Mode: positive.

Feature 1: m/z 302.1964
- strong, above 50% of base peak: 225.149 [C13H21O3+ (C2H7NO2 lost)]; 253.144 [C14H21O4+ (CH7NO lost)]; 267.159 [C15H23O4+ (H2O + NH3 lost)]
- medium, 10-50%: 88.076; 95.085 [C7H11+]; 106.086; 109.065 [C7H9O+]; 111.080 [C7H11O+]; 139.075 [C8H11O2+]; 141.091 [C8H13O2+]; 151.076 [C9H11O2+]; 167.107 [C10H15O2+]; 169.086 [C9H13O3+]; 179.143 [C12H19O+]; 197.154 [C12H21O2+]; 207.138 [C13H19O2+ (C2H9NO3 lost)]; 211.133 [C12H19O3+ (C3H9NO2 lost)]; 226.217
Ion formula C15H28NO5+; adduct and structure open. RT 9.9 min.

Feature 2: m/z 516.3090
- strong, above 50% of base peak: 104.107 [C5H14NO+]; 184.073 [C5H15NO4P+]
- medium, 10-50%: 86.097 [C5H12N+]; 516.309 [C26H47NO7P+ precursor]
- weak, below 10%: 125.000 [C2H6O4P+]; 498.298 [C26H45NO6P+ (H2O lost)]
LPC 18:4, C26H46NO7P, [M+H]+; lysophosphatidylcholine by its class-specific fragments. The chain is known only by its carbons and double bonds. RT 9.3 min.

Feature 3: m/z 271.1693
- strong, above 50% of base peak: 173.096 [C12H13O+ (C6H10O lost)]; 271.169 [C18H23O2+ precursor]
- medium, 10-50%: 93.070 [C7H9+]; 109.102 [C8H13+]; 119.086 [C9H11+]; 133.101 [C10H13+]; 137.096 [C9H13O+]; 143.085 [C11H11+]; 157.101 [C12H13+]; 159.081 [C11H11O+]; 161.096 [C11H13O+]; 169.100 [C13H13+]; 171.117 [C13H15+]; 211.148 [C16H19+ (C2H4O2 lost)]; 213.127 [C15H17O+ (C3H6O lost)]; 215.107 [C14H15O2+ (C4H8 lost)]; 235.170; 253.122
Ion formula C18H23O2+; adduct and structure open. RT 9.1 min.

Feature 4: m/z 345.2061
- strong, above 50% of base peak: 165.091 [C10H13O2+]; 345.206 [C21H29O4+ precursor]
- medium, 10-50%: 98.984; 105.070 [C8H9+]; 137.096 [C9H13O+]
- weak, below 10%: 81.070 [C6H9+]; 109.065 [C7H9O+]; 121.101 [C9H13+]; 123.081 [C8H11O+]; 133.065 [C9H9O+]; 211.112 [C15H15O+]; 229.122 [C15H17O2+]; 239.107; 253.159 [C18H21O+ (C3H8O3 lost)]; 257.117 [C16H17O3+ (C5H12O lost)]; 295.169 [C20H23O2+ (CH6O2 lost)]; 313.180 [C20H25O3+ (CH4O lost)]; 327.196 [C21H27O3+ (H2O lost)]
Ion formula C21H29O4+; adduct and structure open. RT 9.2 min.

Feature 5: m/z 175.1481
- strong, above 50% of base peak: 175.148 [C13H19+ precursor]
- medium, 10-50%: 81.070 [C6H9+ (C7H10 lost)]; 91.054 [C7H7+ (C6H12 lost)]; 93.070 [C7H9+ (C6H10 lost)]; 105.070 [C8H9+ (C5H10 lost)]; 119.086 [C9H11+ (C4H8 lost)]; 133.101 [C10H13+ (C3H6 lost)]; 147.117 [C11H15+ (C2H4 lost)]
- weak, below 10%: 79.054 [C6H7+ (C7H12 lost)]; 95.086 [C7H11+ (C6H8 lost)]; 98.984; 107.086 [C8H11+ (C5H8 lost)]; 109.101 [C8H13+ (C5H6 lost)]; 117.070 [C9H9+ (C4H10 lost)]; 121.101 [C9H13+ (C4H6 lost)]; 131.086 [C10H11+ (C3H8 lost)]; 173.133
Ion formula C13H19+; adduct and structure open. RT 9.2 min.
Chance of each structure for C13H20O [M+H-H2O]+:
2,5,5-trimethyl-1,3,6,7-tetrahydronaphthalen-2-ol, CC1(O)CC=C2C(=CCCC2(C)C)C1 (12%)
CC1=CC2=CC(O)CC(C)(C)C2CC1 (in silico) (3%)
none of these (85%)

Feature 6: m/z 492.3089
- strong, above 50% of base peak: 104.107 [C5H14NO+]; 184.073 [C5H15NO4P+]
- medium, 10-50%: 86.097 [C5H12N+]; 492.309 [C24H47NO7P+ precursor]
- weak, below 10%: 125.000 [C2H6O4P+]; 474.298 [C24H45NO6P+ (H2O lost)]
LPC 16:2, C24H46NO7P, [M+H]+; lysophosphatidylcholine by its class-specific fragments. RT 9.3 min.

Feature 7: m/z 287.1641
- strong, above 50% of base peak: 83.049 [C5H7O+]; 149.060 [C9H9O2+]; 287.164 [C18H23O3+ precursor]
- medium, 10-50%: 137.096 [C9H13O+]; 203.107 [C13H15O2+ (C5H8O lost)]; 205.122 [C13H17O2+ (C5H6O lost)]; 245.154 [C16H21O2+ (C2H2O lost)]
- weak, below 10%: 107.049 [C7H7O+]; 109.101 [C8H13+]; 151.075 [C9H11O2+]; 163.075 [C10H11O2+]; 165.091; 177.091 [C11H13O2+]; 189.091 [C12H13O2+ (C6H10O lost)]; 203.071 [C12H11O3+ (C6H12 lost)]; 227.144 [C16H19O+ (C2H4O2 lost)]; 231.102 [C14H15O3+ (C4H8 lost)]; 269.154 [C18H21O2+ (H2O lost)]
Ion formula C18H23O3+; adduct and structure open. RT 9.1 min.

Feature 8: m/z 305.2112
- strong, above 50% of base peak: 91.054 [C7H7+]; 199.169 [C12H23O2+]; 245.154 [C16H21O2+ (C3H8O lost)]
- medium, 10-50%: 81.070 [C6H9+]; 92.058; 93.070 [C7H9+]; 95.086 [C7H11+]; 97.101 [C7H13+]; 107.086 [C8H11+]; 109.065 [C7H9O+]; 109.101 [C8H13+]; 119.086 [C9H11+]; 125.096 [C8H13O+]; 145.101 [C11H13+]; 147.080 [C10H11O+]; 213.241; 273.185 [C18H25O2+ (CH4O lost)]; 305.211 [C19H29O3+ precursor]
Ion formula C19H29O3+; adduct and structure open. RT 9.8 min.

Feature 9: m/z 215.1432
- strong, above 50% of base peak: 215.143 [C15H19O+ precursor]
- medium, 10-50%: 95.049 [C6H7O+]; 145.101 [C11H13+ (C4H6O lost)]; 173.133 [C13H17+ (C2H2O lost)]; 187.148 [C14H19+ (CO lost)]
- weak, below 10%: 119.086 [C9H11+ (C6H8O lost)]; 121.101 [C9H13+ (C6H6O lost)]; 131.086 [C10H11+ (C5H8O lost)]; 133.101 [C10H13+ (C5H6O lost)]; 157.101 [C12H13+ (C3H6O lost)]; 159.081 [C11H11O+ (C4H8 lost)]; 159.117 [C12H15+ (C3H4O lost)]; 171.117 [C13H15+ (C2H4O lost)]; 172.125 [C13H16+•]; 173.096 [C12H13O+ (C3H6 lost)]; 182.109 [C14H14+•]; 197.133 [C15H17+ (H2O lost)]; 200.120
Ion formula C15H19O+; adduct and structure open. RT 9.8 min.

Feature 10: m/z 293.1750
- strong, above 50% of base peak: 293.175 [C17H25O4+ precursor]
- medium, 10-50%: 107.086 [C8H11+]; 109.065 [C7H9O+]; 125.096 [C8H13O+]; 149.096 [C10H13O+]; 233.154 [C15H21O2+ (C2H4O2 lost)]; 248.201
- weak, below 10%: 81.070 [C6H9+]; 105.070 [C8H9+]; 119.086 [C9H11+]; 147.117 [C11H15+]; 173.133 [C13H17+]; 175.112 [C12H15O+]; 177.091 [C11H13O2+]; 191.143 [C13H19O+]; 192.139; 244.141; 275.201
Ion formula C17H25O4+; adduct and structure open. RT 9.7 min.

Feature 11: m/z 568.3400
- strong, above 50% of base peak: 104.107 [C5H14NO+]; 184.074 [C5H15NO4P+]
- medium, 10-50%: 86.097 [C5H12N+]
- weak, below 10%: 125.000 [C2H6O4P+]; 550.329 [C30H49NO6P+ (H2O lost)]; 568.340 [C30H51NO7P+ precursor]
Fragments are those of a lysophosphatidylcholine. Mass fits LPC 22:6, C30H50NO7P, as [M+H]+. Double-bond position and branching are not determined. RT 9.9 min.

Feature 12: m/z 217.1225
- strong, above 50% of base peak: 217.123 [C14H17O2+ precursor]
- medium, 10-50%: 97.029 [C5H5O2+]; 123.044 [C7H7O2+ (C7H10 lost)]; 133.101 [C10H13+ (C4H4O2 lost)]; 174.068 [C11H10O2+•]
- weak, below 10%: 79.054 [C6H7+]; 91.054 [C7H7+]; 105.070 [C8H9+]; 107.086 [C8H11+]; 117.070 [C9H9+]; 119.086 [C9H11+ (C5H6O2 lost)]; 129.070 [C10H9+ (C4H8O2 lost)]; 147.044 [C9H7O2+ (C5H10 lost)]; 147.117 [C11H15+ (C3H2O2 lost)]; 173.060 [C11H9O2+ (C3H8 lost)]; 175.076 [C11H11O2+ (C3H6 lost)]; 187.075 [C12H11O2+ (C2H6 lost)]; 188.083 [C12H12O2+•]
Ion formula C14H17O2+; adduct and structure open. RT 9.6 min.

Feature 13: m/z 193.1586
- strong, above 50% of base peak: 175.148 [C13H19+ (H2O lost)]; 193.159 [C13H21O+ precursor]
- medium, 10-50%: 81.070 [C6H9+]; 91.054 [C7H7+]; 93.070 [C7H9+]; 95.086 [C7H11+ (C6H10O lost)]; 105.070 [C8H9+ (C5H12O lost)]; 107.086 [C8H11+ (C5H10O lost)]; 109.101 [C8H13+ (C5H8O lost)]; 119.086 [C9H11+ (C4H10O lost)]; 121.101 [C9H13+ (C4H8O lost)]; 133.101 [C10H13+ (C3H8O lost)]; 135.117 [C10H15+ (C3H6O lost)]; 147.117 [C11H15+ (C2H6O lost)]; 149.133 [C11H17+ (C2H4O lost)]
- weak, below 10%: 79.054 [C6H7+]; 97.065 [C6H9O+ (C7H12 lost)]; 111.081 [C7H11O+ (C6H10 lost)]
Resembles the [M+H-H2O]+ spectrum of FA 14:1 (m/z 209.1900); the precursor differs by -CH4. That gives C13H21O+. The scaffold is a hypothesis. RT 9.2 min.

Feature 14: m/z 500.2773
- strong, above 50% of base peak: 359.258 [C23H35O3+]
- medium, 10-50%: 79.054 [C6H7+]; 81.070 [C6H9+]; 91.054 [C7H7+]; 93.070 [C7H9+]; 95.086 [C7H11+]; 97.065 [C6H9O+]; 105.070 [C8H9+]; 107.086 [C8H11+]; 117.070 [C9H9+]; 119.086 [C9H11+]; 121.101 [C9H13+]; 129.055 [C6H9O3+]; 131.086 [C10H11+]; 133.101 [C10H13+]; 145.101 [C11H13+]; 159.117 [C12H15+]
- weak, below 10%: 117.055 [C5H9O3+]
LPE 20:5, C25H42NO7P, [M+H]+; lysophosphatidylethanolamine by its class-specific fragments. The chain is known only by its carbons and double bonds. RT 9.5 min.

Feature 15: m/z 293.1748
- strong, above 50% of base peak: 107.086 [C8H11+]; 293.175 [C17H25O4+ precursor]
- medium, 10-50%: 109.065 [C7H9O+]; 109.101 [C8H13+]; 119.086 [C9H11+]; 123.044 [C7H7O2+]; 125.096 [C8H13O+]; 149.096 [C10H13O+]; 153.055 [C8H9O3+]; 173.133 [C13H17+]; 177.091 [C11H13O2+]; 189.092 [C12H13O2+]; 203.107 [C13H15O2+ (C4H10O2 lost)]; 229.123 [C15H17O2+ (C2H8O2 lost)]; 231.138 [C15H19O2+ (C2H6O2 lost)]; 233.154 [C15H21O2+ (C2H4O2 lost)]; 235.134 [C14H19O3+ (C3H6O lost)]; 261.149 [C16H21O3+ (CH4O lost)]
Ion formula C17H25O4+; adduct and structure open. RT 9.1 min.

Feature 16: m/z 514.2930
- strong, above 50% of base peak: 104.107 [C5H14NO+]; 184.073 [C5H15NO4P+]
- medium, 10-50%: 86.097 [C5H12N+]; 125.000 [C2H6O4P+]; 514.293 [C26H45NO7P+ precursor]
- weak, below 10%: 496.283 [C26H43NO6P+ (H2O lost)]
Lipid: LPC 18:5 (C26H44NO7P, [M+H]+). RT 9.2 min.

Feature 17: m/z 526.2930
- strong, above 50% of base peak: 385.274 [C25H37O3+]
- medium, 10-50%: 79.054 [C6H7+]; 81.070 [C6H9+]; 91.054 [C7H7+]; 93.070 [C7H9+]; 95.086 [C7H11+]; 105.070 [C8H9+]; 119.086 [C9H11+]
- weak, below 10%: 107.086 [C8H11+]; 117.070 [C9H9+]; 121.101 [C9H13+]; 129.070; 131.086 [C10H11+]; 133.101 [C10H13+]; 143.086; 145.101 [C11H13+]; 147.117; 159.117
Lipid: LPE 22:6 (C27H44NO7P, [M+H]+). RT 9.7 min.

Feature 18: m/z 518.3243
- strong, above 50% of base peak: 184.074 [C5H15NO4P+]
- medium, 10-50%: 86.097 [C5H12N+]; 104.107 [C5H14NO+]
- weak, below 10%: 125.000 [C2H6O4P+]; 518.325 [C26H49NO7P+ precursor]
Lipid: LPC 18:3 (C26H48NO7P, [M+H]+). RT 9.6 min.

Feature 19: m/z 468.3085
- strong, above 50% of base peak: 104.107 [C5H14NO+]; 184.074 [C5H15NO4P+]
- medium, 10-50%: 86.097 [C5H12N+]; 450.298 [C22H45NO6P+ (H2O lost)]; 468.309 [C22H47NO7P+ precursor]
- weak, below 10%: 125.000 [C2H6O4P+]; 285.243
LPC 14:0, C22H46NO7P, [M+H]+; lysophosphatidylcholine by its class-specific fragments. Branching and the place of the chain on the backbone are not determined. RT 9.5 min.

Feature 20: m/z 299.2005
- strong, above 50% of base peak: 95.086 [C7H11+]; 299.201 [C20H27O2+ precursor]
- medium, 10-50%: 81.070 [C6H9+]; 91.054 [C7H7+]; 93.070 [C7H9+]; 105.070 [C8H9+]; 117.070 [C9H9+]; 119.086 [C9H11+]; 129.070 [C10H9+]; 131.086 [C10H11+]; 133.101 [C10H13+]; 143.086 [C11H11+]; 145.101 [C11H13+]; 157.101 [C12H13+]; 169.101 [C13H13+]; 171.117 [C13H15+]; 183.117 [C14H15+]; 185.133 [C14H17+]
Ion formula C20H27O2+; adduct and structure open. RT 9.0 min.

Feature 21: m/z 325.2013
- strong, above 50% of base peak: 107.086 [C8H11+]; 125.060 [C7H9O2+]; 125.096 [C8H13O+]; 293.175 [C17H25O4+ (CH4O lost)]
- medium, 10-50%: 95.086 [C7H11+]; 105.070 [C8H9+]; 109.065 [C7H9O+]; 131.085 [C10H11+]; 147.117 [C11H15+]; 149.096 [C10H13O+]; 173.133 [C13H17+]; 175.112 [C12H15O+]; 191.143 [C13H19O+]; 233.154 [C15H21O2+ (C3H8O3 lost)]; 265.180 [C16H25O3+ (C2H4O2 lost)]
- weak, below 10%: 81.070 [C6H9+]; 121.101 [C9H13+]; 155.107 [C9H15O2+]
Ion C18H29O5+, likely [M+H]+ of C18H28O5; structure open. RT 9.7 min.

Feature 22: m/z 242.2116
- strong, above 50% of base peak: 242.212 [C14H28NO2+ precursor]
- medium, 10-50%: 81.070 [C6H9+]; 83.086 [C6H11+]; 95.086 [C7H11+]; 109.101 [C8H13+]; 175.148 [C13H19+ (CH9NO2 lost)]; 210.185 [C13H24NO+ (CH4O lost)]; 225.185 [C14H25O2+ (NH3 lost)]
- weak, below 10%: 91.054 [C7H7+]; 93.070 [C7H9+]; 97.101 [C7H13+]; 105.070 [C8H9+]; 107.086 [C8H11+]; 119.086 [C9H11+]; 133.101 [C10H13+]; 147.117 [C11H15+ (C3H13NO2 lost)]; 192.175 [C13H22N+ (CH6O2 lost)]; 193.159 [C13H21O+ (CH7NO lost)]
Ion formula C14H28NO2+; adduct and structure open. RT 9.2 min.

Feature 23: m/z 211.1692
- strong, above 50% of base peak: 95.086 [C7H11+]; 109.101 [C8H13+]; 175.148 [C13H19+ (2 H2O lost)]
- medium, 10-50%: 81.070 [C6H9+]; 83.086 [C6H11+]; 91.054 [C7H7+]; 93.070 [C7H9+]; 97.065 [C6H9O+]; 97.101 [C7H13+]; 105.070 [C8H9+]; 107.086 [C8H11+]; 119.086; 133.101 [C10H13+ (C3H10O2 lost)]; 147.117 [C11H15+ (C2H8O2 lost)]; 149.133 [C11H17+ (C2H6O2 lost)]; 151.148 [C11H19+ (C2H4O2 lost)]; 193.159 [C13H21O+ (H2O lost)]; 211.169 [C13H23O2+ precursor]
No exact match. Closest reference: 3-hydroxylauric acid, CCCCCCCCCC(O)CC(=O)O ([M+H-H2O]+ 199.1693), shifted by +12.0000 (+C). Ion formula C13H23O2+. The link is tentative. RT 9.2 min.

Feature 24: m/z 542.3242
- strong, above 50% of base peak: 104.107 [C5H14NO+]; 184.074 [C5H15NO4P+]
- medium, 10-50%: 86.097 [C5H12N+]; 542.324 [C28H49NO7P+ precursor]
- weak, below 10%: 125.000 [C2H6O4P+]; 524.314 [C28H47NO6P+ (H2O lost)]
Fragments are those of a lysophosphatidylcholine. Mass fits LPC 20:5, C28H48NO7P, as [M+H]+. RT 9.6 min.

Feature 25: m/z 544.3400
- strong, above 50% of base peak: 184.074 [C5H15NO4P+]
- medium, 10-50%: 86.097 [C5H12N+]; 104.107 [C5H14NO+]
- weak, below 10%: 125.000 [C2H6O4P+]
lysophosphatidylcholine; LPC 20:4; C28H50NO7P; [M+H]+. Double-bond position and branching are not determined. RT 9.8 min.

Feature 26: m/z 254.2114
- strong, above 50% of base peak: 81.070 [C6H9+]; 95.086 [C7H11+]; 109.101 [C8H13+]
- medium, 10-50%: 83.086 [C6H11+]; 93.070 [C7H9+]; 97.101 [C7H13+]; 107.086 [C8H11+]; 119.085 [C9H11+]; 121.101 [C9H13+]; 123.117 [C9H15+]; 135.117 [C10H15+]; 201.164 [C15H21+ (2 H2O + NH3 lost)]; 237.185 [C15H25O2+ (NH3 lost)]; 254.213 [C15H28NO2+ precursor]
- weak, below 10%: 79.054 [C6H7+]; 133.101 [C10H13+]; 191.179 [C14H23+ (CH5NO2 lost)]; 219.175 [C15H23O+ (H2O + NH3 lost)]
Ion formula C15H28NO2+; adduct and structure open. RT 9.2 min.

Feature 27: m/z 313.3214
- strong, above 50% of base peak: 172.170 [C10H22NO+]; 313.322 [C19H41N2O+ precursor]
- medium, 10-50%: 142.159 [C9H20N+]
- weak, below 10%: 130.159; 184.169
Ion C19H41N2O+, likely [M+H]+ of C19H40N2O; structure open. Likely class: Carboxylic acids and derivatives. RT 9.1 min.
Chance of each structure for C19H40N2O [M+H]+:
CCCCCCCCNCCC(=O)NCCCCCCCC (in silico) (10%)
none of these (90%)

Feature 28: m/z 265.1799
- strong, above 50% of base peak: 247.169 [C16H23O2+ (H2O lost)]
- medium, 10-50%: 145.101 [C11H13+]; 159.117 [C12H15+]; 191.107 [C12H15O2+ (C4H10O lost)]; 201.164 [C15H21+ (CH2O2 + H2O lost)]; 205.123 [C13H17O2+ (C3H8O lost)]
- weak, below 10%: 119.086; 131.085 [C10H11+]; 163.112; 219.175 [C15H23O+ (CH2O2 lost)]; 265.181 [C16H25O3+ precursor]
Ion C16H25O3+, likely [M+H]+ of C16H24O3; structure open. RT 9.4 min.

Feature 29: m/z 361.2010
- strong, above 50% of base peak: 361.201 [C21H29O5+ precursor]
- medium, 10-50%: 137.096 [C9H13O+]; 151.076 [C9H11O2+]; 181.086 [C10H13O3+]
- weak, below 10%: 109.065 [C7H9O+]; 123.081 [C8H11O+]; 127.039 [C6H7O3+]; 153.055 [C8H9O3+]; 159.117 [C12H15+]; 189.127 [C13H17O+]; 207.138 [C13H19O2+]; 227.107 [C15H15O2+]; 259.133 [C16H19O3+]; 269.154 [C18H21O2+ (C3H8O3 lost)]; 287.128 [C17H19O4+ (C4H10O lost)]; 305.139 [C17H21O5+ (C4H8 lost)]; 325.181 [C21H25O3+ (2 H2O lost)]; 343.191 [C21H27O4+ (H2O lost)]
Ion formula C21H29O5+; adduct and structure open. RT 9.3 min.

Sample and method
Source given for the study: Ocean Environmental Samples
Mass spectrometer: Q Exactive
Method: Q Exactive
Project: 220420 EcoHABMBARI0421 EnvMetabOrbi
